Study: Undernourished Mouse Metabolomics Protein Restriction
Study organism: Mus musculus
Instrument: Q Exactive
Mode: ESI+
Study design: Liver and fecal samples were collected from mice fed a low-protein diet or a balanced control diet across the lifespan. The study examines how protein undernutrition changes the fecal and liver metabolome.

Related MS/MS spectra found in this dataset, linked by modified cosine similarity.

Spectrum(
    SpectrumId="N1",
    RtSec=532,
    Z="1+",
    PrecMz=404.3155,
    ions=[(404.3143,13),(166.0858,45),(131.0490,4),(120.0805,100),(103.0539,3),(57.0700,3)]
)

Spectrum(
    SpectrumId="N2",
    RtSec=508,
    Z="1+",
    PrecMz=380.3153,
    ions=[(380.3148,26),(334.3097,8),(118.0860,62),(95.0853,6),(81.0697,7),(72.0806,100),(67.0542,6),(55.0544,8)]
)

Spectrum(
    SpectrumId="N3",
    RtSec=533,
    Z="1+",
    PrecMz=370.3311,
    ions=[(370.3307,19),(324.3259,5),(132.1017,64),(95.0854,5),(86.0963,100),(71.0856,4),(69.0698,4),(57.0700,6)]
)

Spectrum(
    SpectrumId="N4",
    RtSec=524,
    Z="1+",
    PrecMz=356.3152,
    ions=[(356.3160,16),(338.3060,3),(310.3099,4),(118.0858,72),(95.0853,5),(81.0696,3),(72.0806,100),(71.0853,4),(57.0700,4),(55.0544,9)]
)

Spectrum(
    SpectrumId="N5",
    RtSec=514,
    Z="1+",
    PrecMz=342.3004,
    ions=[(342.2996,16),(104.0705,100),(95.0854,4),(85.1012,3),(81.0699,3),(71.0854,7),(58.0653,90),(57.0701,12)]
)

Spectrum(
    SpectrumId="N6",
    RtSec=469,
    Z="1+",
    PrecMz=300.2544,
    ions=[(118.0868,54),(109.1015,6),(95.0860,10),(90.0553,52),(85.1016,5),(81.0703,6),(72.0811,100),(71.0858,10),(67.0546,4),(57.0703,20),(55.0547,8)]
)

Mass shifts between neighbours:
N3 = N4 +CH2 (14.0159)
N2 = N4 +C2 (24.0002)
N1 = N4 +C4 (48.0003)
N4 = N5 +CH2 (14.0148)
N4 = N6 +C4H8 (56.0608)

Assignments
N4: Assigned ions: 118.0858 C5H12NO2+, 95.0853 C7H11+, 72.0806 C4H10N+, 57.0700 C4H9+, 55.0544 C4H7+. Ion C21H42NO3+, likely [M+H]+ of C21H41NO3; structure open. Likely class: Carboxylic acids and derivatives.
N3: Ion C22H44NO3+, likely [M+H]+ of C22H43NO3; structure open. Likely class: Carboxylic acids and derivatives.
N2: Ion C23H42NO3+, likely [M+H]+ of C23H41NO3; structure open. Likely class: Carboxylic acids and derivatives.
N1: Characteristic ions: 120.0805 phenylalanine immonium. Level 2: Phe-C16:0 | C25H41NO3 | [M+H]+ | C(CCCCCCCCCCCCC)CC(=O)NC(Cc1ccccc1)C(=O)O Alternative with the same formula: FA 16:0 amide of phenylalanine.
N5: Peaks explained: 104.0705 C4H10NO2+, 58.0653 C3H8N+, 57.0701 C4H9+. Ion C20H40NO3+, likely [M+H]+ of C20H39NO3; structure open. Likely class: Carboxylic acids and derivatives.
N6: Ion C17H34NO3+, likely [M+H]+ of C17H33NO3; structure open. Likely class: Carboxylic acids and derivatives.
